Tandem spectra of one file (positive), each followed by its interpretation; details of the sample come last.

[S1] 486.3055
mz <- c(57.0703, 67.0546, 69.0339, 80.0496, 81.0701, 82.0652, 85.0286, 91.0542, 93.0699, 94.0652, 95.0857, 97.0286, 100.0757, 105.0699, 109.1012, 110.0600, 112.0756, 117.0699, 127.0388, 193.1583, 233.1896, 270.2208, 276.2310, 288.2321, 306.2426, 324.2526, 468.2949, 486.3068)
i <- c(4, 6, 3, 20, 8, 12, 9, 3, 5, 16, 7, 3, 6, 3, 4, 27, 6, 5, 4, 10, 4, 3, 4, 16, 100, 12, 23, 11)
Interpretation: Composition C25H44NO8+; not identified further. Confidence 0.98. Eluted at 289 s.
Assigned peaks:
- 67.0546 C5H7+
- 80.0496 C5H6N+
- 81.0701 C6H9+
- 82.0652 C5H8N+
- 85.0286 C4H5O2+
- 93.0699 C7H9+
- 94.0652 C6H8N+
- 95.0857 C7H11+
- 100.0757 C5H10NO+
- 110.0600 C6H8NO+
- 112.0756 C6H10NO+
- 117.0699 C9H9+
- 127.0388 C6H7O3+
- 193.1583 C13H21O+
- 233.1896 C16H25O+
- 288.2321 C19H30NO+
- 306.2426 C19H32NO2+
- 324.2526 C19H34NO3+
- 468.2949 C25H42NO7+ (loss of H2O)
- 486.3068 precursor

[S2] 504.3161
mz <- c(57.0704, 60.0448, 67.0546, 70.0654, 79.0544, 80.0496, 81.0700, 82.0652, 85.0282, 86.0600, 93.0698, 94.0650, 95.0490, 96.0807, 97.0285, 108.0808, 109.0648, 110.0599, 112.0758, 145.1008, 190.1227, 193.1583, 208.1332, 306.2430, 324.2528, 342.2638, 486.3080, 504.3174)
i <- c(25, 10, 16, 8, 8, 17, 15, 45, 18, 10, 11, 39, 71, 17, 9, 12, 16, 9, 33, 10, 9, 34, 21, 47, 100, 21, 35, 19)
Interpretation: Composition C25H46NO9+; not identified further. Confidence 0.99. Eluted at 289 s.
Assigned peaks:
- 57.0704 C4H9+
- 60.0448 C2H6NO+
- 67.0546 C5H7+
- 70.0654 C4H8N+
- 79.0544 C6H7+
- 80.0496 C5H6N+
- 81.0700 C6H9+
- 82.0652 C5H8N+
- 85.0282 C4H5O2+
- 86.0600 C4H8NO+
- 93.0698 C7H9+
- 94.0650 C6H8N+
- 95.0490 C6H7O+
- 96.0807 C6H10N+
- 97.0285 C5H5O2+
- 108.0808 C7H10N+
- 109.0648 C7H9O+
- 110.0599 C6H8NO+
- 112.0758 C6H10NO+
- 145.1008 C11H13+
- 190.1227 C12H16NO+
- 193.1583 C13H21O+
- 208.1332 C12H18NO2+
- 306.2430 C19H32NO2+
- 324.2528 C19H34NO3+
- 342.2638 C19H36NO4+
- 504.3174 precursor

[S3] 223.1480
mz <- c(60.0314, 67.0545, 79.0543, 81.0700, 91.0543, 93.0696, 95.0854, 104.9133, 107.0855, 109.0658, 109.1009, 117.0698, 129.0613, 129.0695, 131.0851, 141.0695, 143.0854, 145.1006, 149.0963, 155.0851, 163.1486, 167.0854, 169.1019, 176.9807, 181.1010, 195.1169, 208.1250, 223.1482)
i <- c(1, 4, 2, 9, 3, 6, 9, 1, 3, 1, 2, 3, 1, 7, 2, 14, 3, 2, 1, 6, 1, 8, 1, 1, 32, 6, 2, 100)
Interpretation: Composition C17H19+; not identified further. Confidence 0.99. Eluted at 300 s.
Assigned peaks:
- 67.0545 C5H7+
- 79.0543 C6H7+
- 81.0700 C6H9+
- 91.0543 C7H7+
- 93.0696 C7H9+
- 95.0854 C7H11+
- 107.0855 C8H11+
- 109.1009 C8H13+
- 117.0698 C9H9+
- 129.0695 C10H9+ (loss of C7H10)
- 131.0851 C10H11+ (loss of C7H8)
- 141.0695 C11H9+ (loss of C6H10)
- 143.0854 C11H11+ (loss of C6H8)
- 145.1006 C11H13+ (loss of C6H6)
- 155.0851 C12H11+ (loss of C5H8)
- 167.0854 C13H11+ (loss of C4H8)
- 169.1019 C13H13+ (loss of C4H6)
- 181.1010 C14H13+ (loss of C3H6)
- 195.1169 C15H15+ (loss of C2H4)
- 223.1482 precursor

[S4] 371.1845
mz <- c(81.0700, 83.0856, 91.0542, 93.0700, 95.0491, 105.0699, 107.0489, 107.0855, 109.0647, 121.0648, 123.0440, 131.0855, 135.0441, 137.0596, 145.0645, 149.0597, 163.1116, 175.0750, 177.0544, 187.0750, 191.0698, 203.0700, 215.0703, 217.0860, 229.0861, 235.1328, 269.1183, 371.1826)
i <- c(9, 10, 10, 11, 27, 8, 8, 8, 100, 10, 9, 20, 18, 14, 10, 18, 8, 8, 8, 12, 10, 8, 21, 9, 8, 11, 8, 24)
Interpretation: Composition C22H27O5+; not identified further. Confidence 1.00. Eluted at 314 s.
Assigned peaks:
- 81.0700 C6H9+
- 83.0856 C6H11+
- 91.0542 C7H7+
- 93.0700 C7H9+
- 95.0491 C6H7O+
- 105.0699 C8H9+
- 107.0489 C7H7O+
- 107.0855 C8H11+
- 109.0647 C7H9O+
- 121.0648 C8H9O+
- 123.0440 C7H7O2+
- 131.0855 C10H11+
- 135.0441 C8H7O2+
- 137.0596 C8H9O2+
- 145.0645 C10H9O+
- 149.0597 C9H9O2+
- 163.1116 C11H15O+
- 175.0750 C11H11O2+
- 177.0544 C10H9O3+
- 187.0750 C12H11O2+
- 191.0698 C11H11O3+
- 203.0700 C12H11O3+
- 215.0703 C13H11O3+
- 217.0860 C13H13O3+
- 229.0861 C14H13O3+
- 235.1328 C14H19O3+
- 371.1826 precursor

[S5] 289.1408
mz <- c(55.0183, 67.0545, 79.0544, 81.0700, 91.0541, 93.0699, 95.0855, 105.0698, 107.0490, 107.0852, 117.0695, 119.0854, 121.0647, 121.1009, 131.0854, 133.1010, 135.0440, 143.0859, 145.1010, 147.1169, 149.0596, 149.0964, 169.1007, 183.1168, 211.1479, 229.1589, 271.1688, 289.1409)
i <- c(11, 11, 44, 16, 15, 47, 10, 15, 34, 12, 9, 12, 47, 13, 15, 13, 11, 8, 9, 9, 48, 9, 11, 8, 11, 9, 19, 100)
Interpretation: Composition C15H22NaO4+; not identified further. Another ion of the same compound would help confirm this. Confidence 0.96. Eluted at 317 s.
Assigned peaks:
- 55.0183 C3H3O+
- 67.0545 C5H7+
- 79.0544 C6H7+
- 81.0700 C6H9+
- 91.0541 C7H7+
- 93.0699 C7H9+
- 95.0855 C7H11+
- 105.0698 C8H9+
- 107.0490 C7H7O+
- 107.0852 C8H11+
- 117.0695 C9H9+
- 119.0854 C9H11+
- 121.0647 C8H9O+
- 121.1009 C9H13+
- 131.0854 C10H11+
- 133.1010 C10H13+
- 135.0440 C8H7O2+
- 143.0859 C11H11+
- 145.1010 C11H13+
- 147.1169 C11H15+
- 149.0596 C9H9O2+
- 149.0964 C10H13O+
- 169.1007 C13H13+
- 183.1168 C14H15+
- 289.1409 precursor

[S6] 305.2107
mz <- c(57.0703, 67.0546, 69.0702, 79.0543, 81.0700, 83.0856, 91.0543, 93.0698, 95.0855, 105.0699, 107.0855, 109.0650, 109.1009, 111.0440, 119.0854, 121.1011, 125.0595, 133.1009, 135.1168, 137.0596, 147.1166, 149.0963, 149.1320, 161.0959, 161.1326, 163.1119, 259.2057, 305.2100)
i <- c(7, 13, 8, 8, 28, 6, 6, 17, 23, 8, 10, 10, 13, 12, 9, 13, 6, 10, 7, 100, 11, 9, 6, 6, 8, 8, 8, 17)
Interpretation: Level 3: related to FA 18:4, with +CO (+27.9949 Da). Formula C19H28O3, [M+H]+. The formula is firmer than the structure. Eluted at 345 s.
Assigned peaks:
- 57.0703 C4H9+
- 67.0546 C5H7+
- 69.0702 C5H9+
- 79.0543 C6H7+
- 81.0700 C6H9+
- 83.0856 C6H11+
- 91.0543 C7H7+
- 93.0698 C7H9+
- 95.0855 C7H11+
- 105.0699 C8H9+
- 107.0855 C8H11+
- 109.0650 C7H9O+
- 109.1009 C8H13+
- 111.0440 C6H7O2+
- 119.0854 C9H11+
- 121.1011 C9H13+
- 125.0595 C7H9O2+
- 133.1009 C10H13+
- 135.1168 C10H15+
- 137.0596 C8H9O2+
- 147.1166 C11H15+
- 149.0963 C10H13O+
- 149.1320 C11H17+
- 161.0959 C11H13O+
- 161.1326 C12H17+
- 163.1119 C11H15O+
- 259.2057 C18H27O+ (loss of CH2O2)
- 305.2100 precursor

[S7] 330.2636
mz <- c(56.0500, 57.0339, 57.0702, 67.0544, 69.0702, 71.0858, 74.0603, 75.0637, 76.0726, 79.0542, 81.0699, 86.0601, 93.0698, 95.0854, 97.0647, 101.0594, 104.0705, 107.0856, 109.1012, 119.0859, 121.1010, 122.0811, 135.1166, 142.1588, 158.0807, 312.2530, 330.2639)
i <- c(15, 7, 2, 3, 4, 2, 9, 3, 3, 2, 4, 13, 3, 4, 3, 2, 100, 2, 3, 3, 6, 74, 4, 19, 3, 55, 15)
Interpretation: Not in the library, but it fragments like FA 14:1 amide of homoserine offset by +2.0157 = +H2. Ion C18H36NO4+, neutral C18H35NO4. The link is tentative. Eluted at 356 s.
Assigned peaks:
- 56.0500 C3H6N+
- 57.0702 C4H9+
- 67.0544 C5H7+
- 69.0702 C5H9+
- 71.0858 C5H11+
- 74.0603 C3H8NO+
- 79.0542 C6H7+
- 81.0699 C6H9+
- 86.0601 C4H8NO+
- 93.0698 C7H9+
- 95.0854 C7H11+
- 97.0647 C6H9O+
- 104.0705 C4H10NO2+
- 107.0856 C8H11+
- 109.1012 C8H13+
- 121.1010 C9H13+
- 122.0811 C4H12NO3+
- 135.1166 C10H15+
- 312.2530 C18H34NO3+ (loss of H2O)
- 330.2639 precursor

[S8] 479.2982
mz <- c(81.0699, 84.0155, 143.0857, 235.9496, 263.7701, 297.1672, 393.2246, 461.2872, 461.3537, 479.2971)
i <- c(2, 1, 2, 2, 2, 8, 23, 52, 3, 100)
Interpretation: Likely formula C25H44O7 ([M+Na]+, ion C25H44NaO7+). Confidence 0.96. Eluted at 364 s.
Assigned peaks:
- 297.1672 C14H26NaO5+
- 393.2246 C20H34NaO6+ (loss of C5H10O)
- 461.2872 C25H42NaO6+ (loss of H2O)
- 479.2971 precursor

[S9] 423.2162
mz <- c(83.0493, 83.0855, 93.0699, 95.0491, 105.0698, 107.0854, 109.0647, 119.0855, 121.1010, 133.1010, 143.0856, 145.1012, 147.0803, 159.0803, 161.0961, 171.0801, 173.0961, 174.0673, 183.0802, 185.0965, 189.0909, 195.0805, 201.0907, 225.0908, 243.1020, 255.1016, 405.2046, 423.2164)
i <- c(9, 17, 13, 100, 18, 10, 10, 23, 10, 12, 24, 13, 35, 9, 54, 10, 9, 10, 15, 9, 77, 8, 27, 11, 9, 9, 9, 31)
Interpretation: Composition C26H31O5+; not identified further. Confidence 1.00. Eluted at 366 s.
Assigned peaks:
- 83.0493 C5H7O+
- 83.0855 C6H11+
- 93.0699 C7H9+
- 95.0491 C6H7O+
- 105.0698 C8H9+
- 107.0854 C8H11+
- 109.0647 C7H9O+
- 119.0855 C9H11+
- 121.1010 C9H13+
- 133.1010 C10H13+
- 143.0856 C11H11+
- 145.1012 C11H13+
- 147.0803 C10H11O+
- 159.0803 C11H11O+
- 161.0961 C11H13O+
- 171.0801 C12H11O+
- 173.0961 C12H13O+
- 174.0673 C11H10O2+•
- 183.0802 C13H11O+
- 185.0965 C13H13O+
- 189.0909 C12H13O2+
- 195.0805 C14H11O+
- 201.0907 C13H13O2+
- 225.0908 C15H13O2+
- 243.1020 C15H15O3+
- 255.1016 C16H15O3+
- 405.2046 C26H29O4+ (loss of H2O)
- 423.2164 precursor

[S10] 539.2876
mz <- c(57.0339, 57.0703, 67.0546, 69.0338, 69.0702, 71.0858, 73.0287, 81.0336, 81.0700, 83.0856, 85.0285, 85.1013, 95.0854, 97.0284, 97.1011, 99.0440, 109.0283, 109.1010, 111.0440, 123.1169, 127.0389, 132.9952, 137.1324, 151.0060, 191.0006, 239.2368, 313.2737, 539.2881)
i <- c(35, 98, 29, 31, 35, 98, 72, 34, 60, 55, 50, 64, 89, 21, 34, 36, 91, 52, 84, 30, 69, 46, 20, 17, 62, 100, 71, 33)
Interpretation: Composition C25H47O10S+; not identified further. Another ion of the same compound would help confirm this. Confidence 0.92. Eluted at 370 s.
Assigned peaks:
- 57.0339 C3H5O+
- 57.0703 C4H9+
- 67.0546 C5H7+
- 69.0338 C4H5O+
- 69.0702 C5H9+
- 71.0858 C5H11+
- 73.0287 C3H5O2+
- 81.0336 C5H5O+
- 81.0700 C6H9+
- 83.0856 C6H11+
- 85.0285 C4H5O2+
- 85.1013 C6H13+
- 95.0854 C7H11+
- 97.0284 C5H5O2+
- 97.1011 C7H13+
- 99.0440 C5H7O2+
- 109.0283 C6H5O2+
- 109.1010 C8H13+
- 111.0440 C6H7O2+
- 123.1169 C9H15+
- 127.0389 C6H7O3+
- 132.9952 C4H5O3S+
- 137.1324 C10H17+
- 151.0060 C4H7O4S+
- 191.0006 C6H7O5S+
- 239.2368 C16H31O+
- 313.2737 C19H37O3+
- 539.2881 precursor

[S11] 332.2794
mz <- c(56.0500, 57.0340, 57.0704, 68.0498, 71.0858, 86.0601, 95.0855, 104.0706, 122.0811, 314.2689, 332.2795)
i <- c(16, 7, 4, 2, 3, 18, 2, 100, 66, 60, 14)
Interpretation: Level 3: related to the [M+H]+ ion of Thr-C14:0, CCCCCCCCCCCCCC(=O)NC(C(=O)O)C(C)O, with +H2 (+2.0157 Da). So [M+H]+ of C18H37NO4. The scaffold is a hypothesis. Eluted at 379 s.
Assigned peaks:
- 56.0500 C3H6N+
- 57.0704 C4H9+
- 71.0858 C5H11+
- 86.0601 C4H8NO+
- 95.0855 C7H11+
- 104.0706 C4H10NO2+
- 122.0811 C4H12NO3+
- 314.2689 C18H36NO3+ (loss of H2O)
- 332.2795 precursor

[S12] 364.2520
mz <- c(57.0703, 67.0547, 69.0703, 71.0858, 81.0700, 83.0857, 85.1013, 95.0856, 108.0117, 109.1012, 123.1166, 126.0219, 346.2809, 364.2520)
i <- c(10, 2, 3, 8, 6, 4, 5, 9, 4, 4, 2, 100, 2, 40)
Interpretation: [M+H]+, C18H37NO4S, CCCCCCCCCCCCCCCC(=O)NCCS(=O)(=O)O, Tau-C16:0 [level 2] Branching and double-bond position are not determined by this spectrum. Eluted at 384 s.
Assigned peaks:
- 57.0703 C4H9+
- 67.0547 C5H7+
- 69.0703 C5H9+
- 71.0858 C5H11+
- 81.0700 C6H9+
- 83.0857 C6H11+
- 85.1013 C6H13+
- 95.0856 C7H11+
- 108.0117 C2H6NO2S+
- 109.1012 C8H13+
- 123.1166 C9H15+
- 126.0219 C2H8NO3S+
- 364.2520 precursor

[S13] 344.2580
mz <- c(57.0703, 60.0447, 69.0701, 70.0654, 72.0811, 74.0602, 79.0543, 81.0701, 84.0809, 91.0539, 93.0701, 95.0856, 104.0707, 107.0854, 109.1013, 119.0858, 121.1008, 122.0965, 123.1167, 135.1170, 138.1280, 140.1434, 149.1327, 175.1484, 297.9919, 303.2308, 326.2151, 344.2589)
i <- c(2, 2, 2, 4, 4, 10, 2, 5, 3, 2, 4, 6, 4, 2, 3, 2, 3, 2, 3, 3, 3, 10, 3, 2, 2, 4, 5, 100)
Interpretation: Composition C22H34NO2+; not identified further. Confidence 1.00. Eluted at 386 s.
Assigned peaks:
- 57.0703 C4H9+
- 60.0447 C2H6NO+
- 69.0701 C5H9+
- 70.0654 C4H8N+
- 72.0811 C4H10N+
- 74.0602 C3H8NO+
- 79.0543 C6H7+
- 81.0701 C6H9+
- 84.0809 C5H10N+
- 91.0539 C7H7+
- 93.0701 C7H9+
- 95.0856 C7H11+
- 104.0707 C4H10NO2+
- 107.0854 C8H11+
- 109.1013 C8H13+
- 119.0858 C9H11+
- 121.1008 C9H13+
- 122.0965 C8H12N+
- 123.1167 C9H15+
- 135.1170 C10H15+
- 138.1280 C9H16N+
- 140.1434 C9H18N+
- 149.1327 C11H17+
- 175.1484 C13H19+
- 303.2308 C20H31O2+ (loss of C2H3N)
- 344.2589 precursor

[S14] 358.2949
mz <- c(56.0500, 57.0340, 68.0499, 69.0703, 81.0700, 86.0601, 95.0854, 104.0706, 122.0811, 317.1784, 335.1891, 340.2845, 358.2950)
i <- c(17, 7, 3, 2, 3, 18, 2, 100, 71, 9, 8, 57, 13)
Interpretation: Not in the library, but it fragments like FA 16:1 amide of threonine offset by +2.0157 = +H2. Likely C20H39NO4, observed as [M+H]+. The scaffold is a hypothesis. Eluted at 393 s.
Assigned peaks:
- 56.0500 C3H6N+
- 57.0340 C3H5O+
- 69.0703 C5H9+
- 81.0700 C6H9+
- 86.0601 C4H8NO+
- 95.0854 C7H11+
- 104.0706 C4H10NO2+
- 122.0811 C4H12NO3+
- 340.2845 C20H38NO3+ (loss of H2O)
- 358.2950 precursor

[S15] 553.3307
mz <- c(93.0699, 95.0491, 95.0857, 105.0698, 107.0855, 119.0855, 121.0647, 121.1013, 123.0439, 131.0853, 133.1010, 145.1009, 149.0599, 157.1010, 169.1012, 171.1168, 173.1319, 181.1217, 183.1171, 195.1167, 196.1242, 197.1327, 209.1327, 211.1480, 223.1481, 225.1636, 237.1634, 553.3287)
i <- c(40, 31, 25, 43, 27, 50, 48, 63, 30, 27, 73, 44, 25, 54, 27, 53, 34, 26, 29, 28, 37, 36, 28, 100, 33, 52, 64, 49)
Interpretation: Level 4: C37H45O4+. Eluted at 394 s.
Assigned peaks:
- 93.0699 C7H9+
- 95.0491 C6H7O+
- 95.0857 C7H11+
- 105.0698 C8H9+
- 107.0855 C8H11+
- 119.0855 C9H11+
- 121.0647 C8H9O+
- 121.1013 C9H13+
- 123.0439 C7H7O2+
- 131.0853 C10H11+
- 133.1010 C10H13+
- 145.1009 C11H13+
- 149.0599 C9H9O2+
- 157.1010 C12H13+
- 169.1012 C13H13+
- 171.1168 C13H15+
- 173.1319 C13H17+
- 181.1217 C11H17O2+
- 183.1171 C14H15+
- 195.1167 C15H15+
- 196.1242 C15H16+•
- 197.1327 C15H17+
- 209.1327 C16H17+
- 211.1480 C16H19+
- 223.1481 C17H19+
- 225.1636 C17H21+
- 237.1634 C18H21+
- 553.3287 precursor

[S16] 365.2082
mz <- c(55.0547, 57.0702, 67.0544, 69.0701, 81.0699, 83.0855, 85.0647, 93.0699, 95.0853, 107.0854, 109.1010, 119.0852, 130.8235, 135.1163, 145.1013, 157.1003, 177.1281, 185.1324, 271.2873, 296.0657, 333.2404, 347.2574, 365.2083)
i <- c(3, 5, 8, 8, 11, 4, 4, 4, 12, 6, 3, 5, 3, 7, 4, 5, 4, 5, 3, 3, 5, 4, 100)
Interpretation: Composition C22H30NaO3+; not identified further. Another ion of the same compound would help confirm this. Confidence 0.98. Eluted at 409 s.
Assigned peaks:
- 55.0547 C4H7+
- 57.0702 C4H9+
- 67.0544 C5H7+
- 69.0701 C5H9+
- 81.0699 C6H9+
- 83.0855 C6H11+
- 85.0647 C5H9O+
- 93.0699 C7H9+
- 95.0853 C7H11+
- 107.0854 C8H11+
- 109.1010 C8H13+
- 119.0852 C9H11+
- 135.1163 C10H15+
- 145.1013 C11H13+
- 157.1003 C12H13+
- 177.1281 C12H17O+
- 185.1324 C14H17+
- 365.2083 precursor

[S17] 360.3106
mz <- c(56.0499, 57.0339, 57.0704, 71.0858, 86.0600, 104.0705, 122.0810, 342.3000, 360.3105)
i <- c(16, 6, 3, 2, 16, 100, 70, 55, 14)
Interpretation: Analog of Thr-C16:0 (CCCCCCCCCCCCCCCC(=O)NC(C(=O)O)C(C)O); mass difference +2.0157, +H2. So [M+H]+ of C20H41NO4. The link is tentative. Eluted at 425 s.
Assigned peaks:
- 56.0499 C3H6N+
- 57.0704 C4H9+
- 71.0858 C5H11+
- 86.0600 C4H8NO+
- 104.0705 C4H10NO2+
- 122.0810 C4H12NO3+
- 342.3000 C20H40NO3+ (loss of H2O)
- 360.3105 precursor

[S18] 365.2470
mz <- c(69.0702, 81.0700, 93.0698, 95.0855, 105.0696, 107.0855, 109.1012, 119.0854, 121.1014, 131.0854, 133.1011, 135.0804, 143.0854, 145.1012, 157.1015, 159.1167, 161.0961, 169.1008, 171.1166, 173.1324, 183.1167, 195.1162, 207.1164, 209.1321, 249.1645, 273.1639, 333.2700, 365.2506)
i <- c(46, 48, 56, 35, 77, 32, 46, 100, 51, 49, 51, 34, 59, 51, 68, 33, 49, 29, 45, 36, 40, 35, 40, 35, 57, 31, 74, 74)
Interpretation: Composition C25H33O2+; not identified further. Confidence 1.00. Eluted at 425 s.
Assigned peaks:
- 69.0702 C5H9+
- 81.0700 C6H9+
- 93.0698 C7H9+
- 95.0855 C7H11+
- 105.0696 C8H9+
- 107.0855 C8H11+
- 109.1012 C8H13+
- 119.0854 C9H11+
- 121.1014 C9H13+
- 131.0854 C10H11+
- 133.1011 C10H13+
- 135.0804 C9H11O+
- 143.0854 C11H11+
- 145.1012 C11H13+
- 157.1015 C12H13+
- 159.1167 C12H15+
- 161.0961 C11H13O+
- 169.1008 C13H13+
- 171.1166 C13H15+
- 173.1324 C13H17+
- 183.1167 C14H15+
- 195.1162 C15H15+
- 207.1164 C16H15+
- 209.1321 C16H17+
- 249.1645 C19H21+
- 365.2506 precursor

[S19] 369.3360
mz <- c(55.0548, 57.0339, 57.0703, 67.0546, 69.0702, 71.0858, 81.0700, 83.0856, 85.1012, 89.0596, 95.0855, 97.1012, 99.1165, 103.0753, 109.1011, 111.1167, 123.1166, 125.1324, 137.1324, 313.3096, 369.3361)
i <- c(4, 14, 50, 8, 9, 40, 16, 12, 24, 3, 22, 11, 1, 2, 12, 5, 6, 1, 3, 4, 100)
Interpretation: Composition C23H45O3+; not identified further. Confidence 1.00. Eluted at 432 s.
Assigned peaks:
- 55.0548 C4H7+
- 57.0339 C3H5O+
- 57.0703 C4H9+
- 67.0546 C5H7+
- 69.0702 C5H9+
- 71.0858 C5H11+
- 81.0700 C6H9+
- 83.0856 C6H11+
- 85.1012 C6H13+
- 95.0855 C7H11+
- 97.1012 C7H13+
- 103.0753 C5H11O2+
- 109.1011 C8H13+
- 111.1167 C8H15+
- 123.1166 C9H15+
- 137.1324 C10H17+
- 313.3096 C20H41O2+ (loss of C3H4O)
- 369.3361 precursor

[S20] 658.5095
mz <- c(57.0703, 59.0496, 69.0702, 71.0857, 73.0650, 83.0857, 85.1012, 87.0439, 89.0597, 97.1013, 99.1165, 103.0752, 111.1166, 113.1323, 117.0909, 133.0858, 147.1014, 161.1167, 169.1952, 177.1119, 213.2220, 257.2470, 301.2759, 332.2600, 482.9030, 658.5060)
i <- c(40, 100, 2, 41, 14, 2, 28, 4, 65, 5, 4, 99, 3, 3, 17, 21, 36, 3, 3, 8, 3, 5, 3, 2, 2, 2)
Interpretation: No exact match. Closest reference: Polidocanol, CCCCCCCCCCCCOCCOCCOCCOCCOCCOCCOCCOCCOCCO ([M+NH4]+ 600.4681), shifted by +58.0419 (+C3H6O). Likely C33H68O11, observed as [M+NH4]+. The scaffold is a hypothesis. Eluted at 455 s.
Assigned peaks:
- 57.0703 C4H9+
- 69.0702 C5H9+
- 71.0857 C5H11+
- 73.0650 C4H9O+
- 83.0857 C6H11+
- 85.1012 C6H13+
- 87.0439 C4H7O2+
- 89.0597 C4H9O2+
- 97.1013 C7H13+
- 99.1165 C7H15+
- 103.0752 C5H11O2+
- 111.1166 C8H15+
- 113.1323 C8H17+
- 117.0909 C6H13O2+
- 133.0858 C6H13O3+
- 147.1014 C7H15O3+
- 161.1167 C8H17O3+
- 169.1952 C12H25+
- 177.1119 C8H17O4+
- 213.2220 C14H29O+
- 257.2470 C16H33O2+
- 658.5060 precursor

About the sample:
Source given for the study: environmental samples
Mass spectrometer: Q Exactive
Method: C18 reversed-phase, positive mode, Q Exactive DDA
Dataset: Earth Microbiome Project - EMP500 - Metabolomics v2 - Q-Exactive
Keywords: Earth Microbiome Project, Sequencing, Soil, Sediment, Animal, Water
